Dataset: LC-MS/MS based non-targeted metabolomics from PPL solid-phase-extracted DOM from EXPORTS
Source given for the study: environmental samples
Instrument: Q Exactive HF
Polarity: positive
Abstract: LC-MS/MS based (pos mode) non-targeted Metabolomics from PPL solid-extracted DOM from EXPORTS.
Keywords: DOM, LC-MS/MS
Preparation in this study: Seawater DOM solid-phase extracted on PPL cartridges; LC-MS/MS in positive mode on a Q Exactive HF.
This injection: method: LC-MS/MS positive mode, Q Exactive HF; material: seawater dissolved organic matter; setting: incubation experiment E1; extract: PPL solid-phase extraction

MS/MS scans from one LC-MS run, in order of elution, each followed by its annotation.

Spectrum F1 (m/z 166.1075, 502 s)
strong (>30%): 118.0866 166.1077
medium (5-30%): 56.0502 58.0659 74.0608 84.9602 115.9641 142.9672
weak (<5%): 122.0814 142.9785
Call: The ion is C6H16NO4+.
Ranked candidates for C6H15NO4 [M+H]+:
- 2-hydroxy-N,N-bis(2-hydroxyethyl)ethanamine oxide, [O-][N+](CCO)(CCO)CCO (0.48)
- other (0.52)
Peak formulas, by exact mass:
- 56.0502 C3H6N+ (loss of C3H10O4)
- 58.0659 C3H8N+ (loss of C3H8O4)
- 74.0608 C3H8NO+ (loss of C3H8O3)
- 118.0866 C5H12NO2+ (loss of CH4O2)
- 122.0814 C4H12NO3+ (loss of C2H4O)
- 166.1077 C6H16NO4+ (precursor)

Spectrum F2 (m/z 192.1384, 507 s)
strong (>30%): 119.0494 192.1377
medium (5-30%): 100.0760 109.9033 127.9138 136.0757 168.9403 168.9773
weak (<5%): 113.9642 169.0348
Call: The ion is C12H18NO+. Likely class: Benzene and substituted derivatives.
Peak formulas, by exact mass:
- 100.0760 C5H10NO+ (loss of C7H8)
- 119.0494 C8H7O+ (loss of C4H11N)
- 136.0757 C8H10NO+ (loss of C4H8)
- 192.1377 C12H18NO+ (precursor)

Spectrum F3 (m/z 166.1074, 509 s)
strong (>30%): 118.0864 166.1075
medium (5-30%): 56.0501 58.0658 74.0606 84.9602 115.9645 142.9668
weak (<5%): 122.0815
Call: The ion is C6H16NO4+.
Ranked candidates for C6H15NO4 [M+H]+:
- 2-hydroxy-N,N-bis(2-hydroxyethyl)ethanamine oxide, [O-][N+](CCO)(CCO)CCO (0.48)
- other (0.52)
Peak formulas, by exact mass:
- 56.0501 C3H6N+ (loss of C3H10O4)
- 58.0658 C3H8N+ (loss of C3H8O4)
- 74.0606 C3H8NO+ (loss of C3H8O3)
- 118.0864 C5H12NO2+ (loss of CH4O2)
- 122.0815 C4H12NO3+ (loss of C2H4O)
- 166.1075 C6H16NO4+ (precursor)

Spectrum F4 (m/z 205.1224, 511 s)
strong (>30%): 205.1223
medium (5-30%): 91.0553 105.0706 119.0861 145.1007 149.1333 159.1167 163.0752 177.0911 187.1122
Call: The ion is C13H17O2+.
Peak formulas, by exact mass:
- 91.0553 C7H7+ (loss of C6H10O2)
- 105.0706 C8H9+ (loss of C5H8O2)
- 119.0861 C9H11+ (loss of C4H6O2)
- 145.1007 C11H13+ (loss of C2H4O2)
- 149.1333 C11H17+ (loss of C2O2)
- 159.1167 C12H15+ (loss of CH2O2)
- 163.0752 C10H11O2+ (loss of C3H6)
- 177.0911 C11H13O2+ (loss of C2H4)
- 187.1122 C13H15O+ (loss of H2O)
- 205.1223 C13H17O2+ (precursor)

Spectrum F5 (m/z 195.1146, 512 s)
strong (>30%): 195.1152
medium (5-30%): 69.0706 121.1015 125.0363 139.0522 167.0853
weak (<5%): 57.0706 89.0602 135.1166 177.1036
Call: Likely formula C8H19O3P ([M+H]+, ion C8H20O3P+).
Ranked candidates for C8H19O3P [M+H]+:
- Octylphosphonic acid, CCCCCCCCP(=O)(O)O (0.27)
- other (0.73)
Peak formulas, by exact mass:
- 57.0706 C4H9+ (loss of C4H11O3P)
- 69.0706 C5H9+ (loss of C3H11O3P)
- 125.0363 C3H10O3P+ (loss of C5H10)
- 139.0522 C4H12O3P+ (loss of C4H8)
- 195.1152 C8H20O3P+ (precursor)

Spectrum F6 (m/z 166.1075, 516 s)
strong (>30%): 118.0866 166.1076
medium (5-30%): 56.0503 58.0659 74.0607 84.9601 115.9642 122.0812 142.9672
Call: The ion is C6H16NO4+.
Ranked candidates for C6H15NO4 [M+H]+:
- 2-hydroxy-N,N-bis(2-hydroxyethyl)ethanamine oxide, [O-][N+](CCO)(CCO)CCO (0.48)
- other (0.52)
Peak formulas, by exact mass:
- 56.0503 C3H6N+ (loss of C3H10O4)
- 58.0659 C3H8N+ (loss of C3H8O4)
- 74.0607 C3H8NO+ (loss of C3H8O3)
- 118.0866 C5H12NO2+ (loss of CH4O2)
- 122.0812 C4H12NO3+ (loss of C2H4O)
- 166.1076 C6H16NO4+ (precursor)

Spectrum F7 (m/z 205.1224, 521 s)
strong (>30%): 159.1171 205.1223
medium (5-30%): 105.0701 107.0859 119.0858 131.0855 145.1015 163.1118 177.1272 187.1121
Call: The ion is C13H17O2+.
Peak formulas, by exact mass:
- 105.0701 C8H9+ (loss of C5H8O2)
- 107.0859 C8H11+ (loss of C5H6O2)
- 119.0858 C9H11+ (loss of C4H6O2)
- 131.0855 C10H11+ (loss of C3H6O2)
- 145.1015 C11H13+ (loss of C2H4O2)
- 159.1171 C12H15+ (loss of CH2O2)
- 163.1118 C11H15O+ (loss of C2H2O)
- 177.1272 C12H17O+ (loss of CO)
- 187.1121 C13H15O+ (loss of H2O)
- 205.1223 C13H17O2+ (precursor)

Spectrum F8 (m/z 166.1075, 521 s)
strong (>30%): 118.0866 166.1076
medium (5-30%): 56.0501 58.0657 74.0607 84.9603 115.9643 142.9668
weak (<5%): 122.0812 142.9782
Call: The ion is C6H16NO4+.
Ranked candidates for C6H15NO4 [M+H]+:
- 2-hydroxy-N,N-bis(2-hydroxyethyl)ethanamine oxide, [O-][N+](CCO)(CCO)CCO (0.48)
- other (0.52)
Peak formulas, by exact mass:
- 56.0501 C3H6N+ (loss of C3H10O4)
- 58.0657 C3H8N+ (loss of C3H8O4)
- 74.0607 C3H8NO+ (loss of C3H8O3)
- 118.0866 C5H12NO2+ (loss of CH4O2)
- 122.0812 C4H12NO3+ (loss of C2H4O)
- 166.1076 C6H16NO4+ (precursor)

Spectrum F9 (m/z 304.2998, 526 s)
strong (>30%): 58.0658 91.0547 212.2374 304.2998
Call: [M]+ of C21H38N: Benzododecinium, CCCCCCCCCCCC[N+](C)(C)Cc1ccccc1, or an isomer much like it.
Ranked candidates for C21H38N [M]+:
- Benzododecinium, CCCCCCCCCCCC[N+](C)(C)Cc1ccccc1 (0.97)
- other (0.03)
Peak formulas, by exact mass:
- 58.0658 C3H8N+
- 91.0547 C7H7+
- 212.2374 C14H30N+ (loss of C7H8)
- 304.2998 C21H38N+ (precursor)

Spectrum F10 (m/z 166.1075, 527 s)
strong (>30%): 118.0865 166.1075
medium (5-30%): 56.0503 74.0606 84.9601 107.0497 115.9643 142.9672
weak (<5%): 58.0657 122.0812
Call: The ion is C6H16NO4+.
Ranked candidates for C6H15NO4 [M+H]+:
- 2-hydroxy-N,N-bis(2-hydroxyethyl)ethanamine oxide, [O-][N+](CCO)(CCO)CCO (0.48)
- other (0.52)
Peak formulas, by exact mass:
- 56.0503 C3H6N+ (loss of C3H10O4)
- 58.0657 C3H8N+ (loss of C3H8O4)
- 74.0606 C3H8NO+ (loss of C3H8O3)
- 118.0865 C5H12NO2+ (loss of CH4O2)
- 122.0812 C4H12NO3+ (loss of C2H4O)
- 166.1075 C6H16NO4+ (precursor)

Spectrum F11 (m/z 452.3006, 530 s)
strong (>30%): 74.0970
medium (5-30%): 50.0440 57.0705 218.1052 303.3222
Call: The ion is C25H42NO6+.
Peak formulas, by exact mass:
- 57.0705 C4H9+
- 74.0970 C4H12N+

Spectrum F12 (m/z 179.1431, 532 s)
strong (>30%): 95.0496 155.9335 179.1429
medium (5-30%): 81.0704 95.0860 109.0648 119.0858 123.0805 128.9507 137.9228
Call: The ion is C12H19O+.
Peak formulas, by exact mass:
- 81.0704 C6H9+ (loss of C6H10O)
- 95.0496 C6H7O+ (loss of C6H12)
- 95.0860 C7H11+ (loss of C5H8O)
- 109.0648 C7H9O+ (loss of C5H10)
- 119.0858 C9H11+ (loss of C3H8O)
- 123.0805 C8H11O+ (loss of C4H8)
- 179.1429 C12H19O+ (precursor)

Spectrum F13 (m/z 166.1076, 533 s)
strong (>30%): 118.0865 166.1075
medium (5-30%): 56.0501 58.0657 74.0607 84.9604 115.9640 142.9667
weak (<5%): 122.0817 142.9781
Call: The ion is C6H16NO4+.
Ranked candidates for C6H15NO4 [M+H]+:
- 2-hydroxy-N,N-bis(2-hydroxyethyl)ethanamine oxide, [O-][N+](CCO)(CCO)CCO (0.48)
- other (0.52)
Peak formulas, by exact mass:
- 56.0501 C3H6N+ (loss of C3H10O4)
- 58.0657 C3H8N+ (loss of C3H8O4)
- 74.0607 C3H8NO+ (loss of C3H8O3)
- 118.0865 C5H12NO2+ (loss of CH4O2)
- 122.0817 C4H12NO3+ (loss of C2H4O)
- 166.1075 C6H16NO4+ (precursor)

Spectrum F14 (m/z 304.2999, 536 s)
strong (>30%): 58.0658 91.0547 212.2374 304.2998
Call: [M]+ of C21H38N: Benzododecinium, CCCCCCCCCCCC[N+](C)(C)Cc1ccccc1, or an isomer much like it.
Ranked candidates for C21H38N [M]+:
- Benzododecinium, CCCCCCCCCCCC[N+](C)(C)Cc1ccccc1 (0.97)
- other (0.03)
Peak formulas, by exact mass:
- 58.0658 C3H8N+
- 91.0547 C7H7+
- 212.2374 C14H30N+ (loss of C7H8)
- 304.2998 C21H38N+ (precursor)

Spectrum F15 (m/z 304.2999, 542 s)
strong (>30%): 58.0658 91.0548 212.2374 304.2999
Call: [M]+ of C21H38N: Benzododecinium, CCCCCCCCCCCC[N+](C)(C)Cc1ccccc1, or an isomer much like it. Likely class: Benzene and substituted derivatives.
Ranked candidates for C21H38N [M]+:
- Benzododecinium, CCCCCCCCCCCC[N+](C)(C)Cc1ccccc1 (0.97)
- other (0.03)
Peak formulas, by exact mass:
- 58.0658 C3H8N+
- 91.0548 C7H7+
- 212.2374 C14H30N+ (loss of C7H8)
- 304.2999 C21H38N+ (precursor)

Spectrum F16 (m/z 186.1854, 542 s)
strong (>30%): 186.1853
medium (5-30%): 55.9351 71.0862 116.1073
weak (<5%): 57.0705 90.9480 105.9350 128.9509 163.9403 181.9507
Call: Likely formula C11H23NO ([M+H]+, ion C11H24NO+).
Ranked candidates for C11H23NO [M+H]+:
- 3-methyl-N-(2-methylbutyl)pentanamide, CCC(C)CNC(=O)CC(C)CC (0.16)
- CCC(C)CNC(=O)C(C)C(C)C (in silico) (0.15)
- N-[(2S)-2-methylbutyl]hexanamide, CCCCCC(=O)NCC(C)CC (0.04)
- other (0.65)
Peak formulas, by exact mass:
- 57.0705 C4H9+ (loss of C7H15NO)
- 71.0862 C5H11+ (loss of C6H13NO)
- 116.1073 C6H14NO+ (loss of C5H10)
- 186.1853 C11H24NO+ (precursor)

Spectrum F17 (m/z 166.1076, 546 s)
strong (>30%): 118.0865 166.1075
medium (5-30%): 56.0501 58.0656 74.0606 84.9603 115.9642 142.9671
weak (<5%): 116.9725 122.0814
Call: The ion is C6H16NO4+.
Ranked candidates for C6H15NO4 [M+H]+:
- 2-hydroxy-N,N-bis(2-hydroxyethyl)ethanamine oxide, [O-][N+](CCO)(CCO)CCO (0.48)
- other (0.52)
Peak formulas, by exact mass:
- 56.0501 C3H6N+ (loss of C3H10O4)
- 58.0656 C3H8N+ (loss of C3H8O4)
- 74.0606 C3H8NO+ (loss of C3H8O3)
- 118.0865 C5H12NO2+ (loss of CH4O2)
- 122.0814 C4H12NO3+ (loss of C2H4O)
- 166.1075 C6H16NO4+ (precursor)

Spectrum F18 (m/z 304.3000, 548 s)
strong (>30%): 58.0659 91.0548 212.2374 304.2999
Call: [M]+ of C21H38N: Benzododecinium, CCCCCCCCCCCC[N+](C)(C)Cc1ccccc1, or an isomer much like it.
Ranked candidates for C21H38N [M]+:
- Benzododecinium, CCCCCCCCCCCC[N+](C)(C)Cc1ccccc1 (0.97)
- other (0.03)
Peak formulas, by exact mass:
- 58.0659 C3H8N+
- 91.0548 C7H7+
- 212.2374 C14H30N+ (loss of C7H8)
- 304.2999 C21H38N+ (precursor)

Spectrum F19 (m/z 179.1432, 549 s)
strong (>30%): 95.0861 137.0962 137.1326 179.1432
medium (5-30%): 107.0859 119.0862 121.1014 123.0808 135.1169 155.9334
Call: Likely formula C12H18O ([M+H]+, ion C12H19O+).
Peak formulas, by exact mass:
- 95.0861 C7H11+ (loss of C5H8O)
- 107.0859 C8H11+ (loss of C4H8O)
- 119.0862 C9H11+ (loss of C3H8O)
- 121.1014 C9H13+ (loss of C3H6O)
- 123.0808 C8H11O+ (loss of C4H8)
- 135.1169 C10H15+ (loss of C2H4O)
- 137.0962 C9H13O+ (loss of C3H6)
- 137.1326 C10H17+ (loss of C2H2O)
- 179.1432 C12H19O+ (precursor)

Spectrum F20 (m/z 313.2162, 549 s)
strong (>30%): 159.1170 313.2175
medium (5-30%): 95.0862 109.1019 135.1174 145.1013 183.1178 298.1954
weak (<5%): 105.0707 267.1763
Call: The ion is C21H29O2+.
Peak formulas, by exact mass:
- 95.0862 C7H11+
- 105.0707 C8H9+
- 109.1019 C8H13+
- 135.1174 C10H15+ (loss of C11H14O2)
- 145.1013 C11H13+ (loss of C10H16O2)
- 159.1170 C12H15+ (loss of C9H14O2)
- 183.1178 C14H15+ (loss of C7H14O2)
- 313.2175 C21H29O2+ (precursor)

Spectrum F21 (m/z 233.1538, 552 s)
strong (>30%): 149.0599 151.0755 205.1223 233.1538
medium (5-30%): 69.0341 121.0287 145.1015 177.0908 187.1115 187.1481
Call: The ion is C15H21O2+.
Peak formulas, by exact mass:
- 69.0341 C4H5O+ (loss of C11H16O)
- 121.0287 C7H5O2+ (loss of C8H16)
- 145.1015 C11H13+ (loss of C4H8O2)
- 149.0599 C9H9O2+ (loss of C6H12)
- 151.0755 C9H11O2+ (loss of C6H10)
- 177.0908 C11H13O2+ (loss of C4H8)
- 187.1115 C13H15O+ (loss of C2H6O)
- 187.1481 C14H19+ (loss of CH2O2)
- 205.1223 C13H17O2+ (loss of C2H4)
- 233.1538 C15H21O2+ (precursor)

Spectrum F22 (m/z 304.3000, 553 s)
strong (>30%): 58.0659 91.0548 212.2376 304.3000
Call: [M]+ of C21H38N: Benzododecinium, CCCCCCCCCCCC[N+](C)(C)Cc1ccccc1, or an isomer much like it.
Ranked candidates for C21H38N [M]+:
- Benzododecinium, CCCCCCCCCCCC[N+](C)(C)Cc1ccccc1 (0.97)
- other (0.03)
Peak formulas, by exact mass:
- 58.0659 C3H8N+
- 91.0548 C7H7+
- 212.2376 C14H30N+ (loss of C7H8)
- 304.3000 C21H38N+ (precursor)

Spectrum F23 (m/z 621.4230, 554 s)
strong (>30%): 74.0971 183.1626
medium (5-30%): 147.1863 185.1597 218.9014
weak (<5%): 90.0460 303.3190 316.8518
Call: Unknown.

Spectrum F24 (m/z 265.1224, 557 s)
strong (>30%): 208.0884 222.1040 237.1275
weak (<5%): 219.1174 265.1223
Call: The ion is C18H17O2+.
Peak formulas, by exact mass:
- 208.0884 C15H12O+•
- 222.1040 C16H14O+•
- 237.1275 C17H17O+ (loss of CO)
- 265.1223 C18H17O2+ (precursor)

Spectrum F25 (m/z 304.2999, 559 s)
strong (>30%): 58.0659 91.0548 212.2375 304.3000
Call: [M]+ of C21H38N: Benzododecinium, CCCCCCCCCCCC[N+](C)(C)Cc1ccccc1, or an isomer much like it.
Ranked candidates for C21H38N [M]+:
- Benzododecinium, CCCCCCCCCCCC[N+](C)(C)Cc1ccccc1 (0.97)
- other (0.03)
Peak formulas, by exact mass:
- 58.0659 C3H8N+
- 91.0548 C7H7+
- 212.2375 C14H30N+ (loss of C7H8)
- 304.3000 C21H38N+ (precursor)

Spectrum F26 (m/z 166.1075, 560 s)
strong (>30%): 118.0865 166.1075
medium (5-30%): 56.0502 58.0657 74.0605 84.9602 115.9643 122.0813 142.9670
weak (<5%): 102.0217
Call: The ion is C6H16NO4+.
Ranked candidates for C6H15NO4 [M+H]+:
- 2-hydroxy-N,N-bis(2-hydroxyethyl)ethanamine oxide, [O-][N+](CCO)(CCO)CCO (0.48)
- other (0.52)
Peak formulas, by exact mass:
- 56.0502 C3H6N+ (loss of C3H10O4)
- 58.0657 C3H8N+ (loss of C3H8O4)
- 74.0605 C3H8NO+ (loss of C3H8O3)
- 118.0865 C5H12NO2+ (loss of CH4O2)
- 122.0813 C4H12NO3+ (loss of C2H4O)
- 166.1075 C6H16NO4+ (precursor)

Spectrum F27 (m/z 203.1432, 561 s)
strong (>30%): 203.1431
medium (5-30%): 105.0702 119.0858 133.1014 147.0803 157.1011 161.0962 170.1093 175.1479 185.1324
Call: The ion is C14H19O+.
Peak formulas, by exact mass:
- 105.0702 C8H9+ (loss of C6H10O)
- 119.0858 C9H11+ (loss of C5H8O)
- 133.1014 C10H13+ (loss of C4H6O)
- 147.0803 C10H11O+ (loss of C4H8)
- 157.1011 C12H13+ (loss of C2H6O)
- 161.0962 C11H13O+ (loss of C3H6)
- 170.1093 C13H14+•
- 175.1479 C13H19+ (loss of CO)
- 185.1324 C14H17+ (loss of H2O)
- 203.1431 C14H19O+ (precursor)

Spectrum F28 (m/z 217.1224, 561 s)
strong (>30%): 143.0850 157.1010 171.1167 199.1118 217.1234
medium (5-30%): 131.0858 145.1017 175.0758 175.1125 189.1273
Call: The ion is C14H17O2+.
Peak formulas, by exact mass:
- 131.0858 C10H11+ (loss of C4H6O2)
- 145.1017 C11H13+ (loss of C3H4O2)
- 157.1010 C12H13+ (loss of C2H4O2)
- 171.1167 C13H15+ (loss of CH2O2)
- 175.0758 C11H11O2+ (loss of C3H6)
- 175.1125 C12H15O+ (loss of C2H2O)
- 189.1273 C13H17O+ (loss of CO)
- 199.1118 C14H15O+ (loss of H2O)
- 217.1234 C14H17O2+ (precursor)

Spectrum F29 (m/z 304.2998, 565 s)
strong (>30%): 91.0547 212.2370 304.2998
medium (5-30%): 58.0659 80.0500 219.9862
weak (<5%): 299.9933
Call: [M]+ of C21H38N: Benzododecinium, CCCCCCCCCCCC[N+](C)(C)Cc1ccccc1, or an isomer much like it.
Ranked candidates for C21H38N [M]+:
- Benzododecinium, CCCCCCCCCCCC[N+](C)(C)Cc1ccccc1 (0.96)
- other (0.04)
Peak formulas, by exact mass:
- 58.0659 C3H8N+
- 80.0500 C5H6N+
- 91.0547 C7H7+
- 212.2370 C14H30N+ (loss of C7H8)
- 304.2998 C21H38N+ (precursor)

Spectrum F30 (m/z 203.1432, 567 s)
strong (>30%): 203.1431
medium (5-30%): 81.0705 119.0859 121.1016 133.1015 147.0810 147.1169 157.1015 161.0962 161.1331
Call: The ion is C14H19O+.
Peak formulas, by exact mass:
- 81.0705 C6H9+ (loss of C8H10O)
- 119.0859 C9H11+ (loss of C5H8O)
- 121.1016 C9H13+ (loss of C5H6O)
- 133.1015 C10H13+ (loss of C4H6O)
- 147.0810 C10H11O+ (loss of C4H8)
- 147.1169 C11H15+ (loss of C3H4O)
- 157.1015 C12H13+ (loss of C2H6O)
- 161.0962 C11H13O+ (loss of C3H6)
- 161.1331 C12H17+ (loss of C2H2O)
- 203.1431 C14H19O+ (precursor)

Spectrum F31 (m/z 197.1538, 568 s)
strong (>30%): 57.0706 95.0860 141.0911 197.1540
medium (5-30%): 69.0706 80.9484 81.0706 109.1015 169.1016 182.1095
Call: Likely formula C12H20O2 ([M+H]+, ion C12H21O2+).
Ranked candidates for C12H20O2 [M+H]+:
- 3,4,5-Trimethyl-5-pentyl-5H-furan-2-one, CCCCCC1(C)OC(=O)C(C)=C1C (0.04)
- 5-(2,2-dimethylpropyl)-2,2,4-trimethylfuran-3-one, CC1=C(CC(C)(C)C)OC(C)(C)C1=O (0.04)
- 2,4-ditert-butyl-2H-furan-5-one, CC(C)(C)C1=CC(C(C)(C)C)OC1=O (0.03)
- 2,3-ditert-butyl-2H-furan-5-one, CC(C)(C)C1=CC(=O)OC1C(C)(C)C (0.03)
- other (0.86)
Peak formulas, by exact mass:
- 57.0706 C4H9+ (loss of C8H12O2)
- 69.0706 C5H9+ (loss of C7H12O2)
- 81.0706 C6H9+ (loss of C6H12O2)
- 95.0860 C7H11+ (loss of C5H10O2)
- 109.1015 C8H13+ (loss of C4H8O2)
- 141.0911 C8H13O2+ (loss of C4H8)
- 197.1540 C12H21O2+ (precursor)

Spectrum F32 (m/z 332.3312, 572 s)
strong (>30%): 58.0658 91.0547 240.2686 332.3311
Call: [M]+ of C23H42N: Benzyl-dimethyl-tetradecylammonium, CCCCCCCCCCCCCC[N+](C)(C)Cc1ccccc1, or an isomer much like it. Likely class: Benzene and substituted derivatives.
Ranked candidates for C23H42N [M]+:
- Benzyl-dimethyl-tetradecylammonium, CCCCCCCCCCCCCC[N+](C)(C)Cc1ccccc1 (0.97)
- other (0.03)
Peak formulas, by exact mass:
- 58.0658 C3H8N+
- 91.0547 C7H7+
- 240.2686 C16H34N+ (loss of C7H8)
- 332.3311 C23H42N+ (precursor)

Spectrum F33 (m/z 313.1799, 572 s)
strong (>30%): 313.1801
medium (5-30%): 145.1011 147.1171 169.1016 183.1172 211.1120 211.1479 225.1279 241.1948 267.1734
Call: The ion is C20H25O3+.
Peak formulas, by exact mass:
- 145.1011 C11H13+ (loss of C9H12O3)
- 147.1171 C11H15+ (loss of C9H10O3)
- 169.1016 C13H13+ (loss of C7H12O3)
- 183.1172 C14H15+ (loss of C6H10O3)
- 211.1120 C15H15O+ (loss of C5H10O2)
- 211.1479 C16H19+ (loss of C4H6O3)
- 225.1279 C16H17O+ (loss of C4H8O2)
- 313.1801 C20H25O3+ (precursor)

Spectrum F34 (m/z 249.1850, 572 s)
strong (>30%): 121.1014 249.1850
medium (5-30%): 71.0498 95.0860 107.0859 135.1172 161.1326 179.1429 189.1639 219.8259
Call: The ion is C16H25O2+.
Peak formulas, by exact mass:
- 71.0498 C4H7O+ (loss of C12H18O)
- 95.0860 C7H11+ (loss of C9H14O2)
- 107.0859 C8H11+ (loss of C8H14O2)
- 121.1014 C9H13+ (loss of C7H12O2)
- 135.1172 C10H15+ (loss of C6H10O2)
- 161.1326 C12H17+ (loss of C4H8O2)
- 179.1429 C12H19O+ (loss of C4H6O)
- 189.1639 C14H21+ (loss of C2H4O2)
- 249.1850 C16H25O2+ (precursor)

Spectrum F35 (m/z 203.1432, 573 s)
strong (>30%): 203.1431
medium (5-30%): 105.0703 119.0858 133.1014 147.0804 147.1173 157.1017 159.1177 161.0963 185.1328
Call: The ion is C14H19O+.
Peak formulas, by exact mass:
- 105.0703 C8H9+ (loss of C6H10O)
- 119.0858 C9H11+ (loss of C5H8O)
- 133.1014 C10H13+ (loss of C4H6O)
- 147.0804 C10H11O+ (loss of C4H8)
- 147.1173 C11H15+ (loss of C3H4O)
- 157.1017 C12H13+ (loss of C2H6O)
- 159.1177 C12H15+ (loss of C2H4O)
- 161.0963 C11H13O+ (loss of C3H6)
- 185.1328 C14H17+ (loss of H2O)
- 203.1431 C14H19O+ (precursor)

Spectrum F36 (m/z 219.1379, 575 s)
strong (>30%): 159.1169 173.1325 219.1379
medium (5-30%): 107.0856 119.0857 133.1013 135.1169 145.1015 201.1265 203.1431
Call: The ion is C14H19O2+.
Peak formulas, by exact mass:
- 107.0856 C8H11+ (loss of C6H8O2)
- 119.0857 C9H11+ (loss of C5H8O2)
- 133.1013 C10H13+ (loss of C4H6O2)
- 135.1169 C10H15+ (loss of C4H4O2)
- 145.1015 C11H13+ (loss of C3H6O2)
- 159.1169 C12H15+ (loss of C2H4O2)
- 173.1325 C13H17+ (loss of CH2O2)
- 219.1379 C14H19O2+ (precursor)

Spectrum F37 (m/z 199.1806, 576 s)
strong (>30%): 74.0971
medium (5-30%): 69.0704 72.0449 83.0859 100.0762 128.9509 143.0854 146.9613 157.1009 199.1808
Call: Likely formula C11H22N2O ([M+H]+, ion C11H23N2O+).
Ranked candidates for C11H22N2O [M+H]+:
- 3-cyclohexyl-1,1-diethylurea, CCN(CC)C(=O)NC1CCCCC1 (0.26)
- other (0.74)
Peak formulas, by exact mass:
- 69.0704 C5H9+ (loss of C6H14N2O)
- 72.0449 C3H6NO+ (loss of C8H17N)
- 74.0971 C4H12N+ (loss of C7H11NO)
- 83.0859 C6H11+ (loss of C5H12N2O)
- 100.0762 C5H10NO+ (loss of C6H13N)
- 199.1808 C11H23N2O+ (precursor)

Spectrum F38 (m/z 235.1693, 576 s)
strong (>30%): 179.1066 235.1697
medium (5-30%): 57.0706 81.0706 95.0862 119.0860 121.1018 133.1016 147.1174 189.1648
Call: The ion is C15H23O2+.
Peak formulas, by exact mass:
- 57.0706 C4H9+ (loss of C11H14O2)
- 81.0706 C6H9+ (loss of C9H14O2)
- 95.0862 C7H11+ (loss of C8H12O2)
- 119.0860 C9H11+ (loss of C6H12O2)
- 121.1018 C9H13+ (loss of C6H10O2)
- 133.1016 C10H13+ (loss of C5H10O2)
- 147.1174 C11H15+ (loss of C4H8O2)
- 179.1066 C11H15O2+ (loss of C4H8)
- 189.1648 C14H21+ (loss of CH2O2)
- 235.1697 C15H23O2+ (precursor)
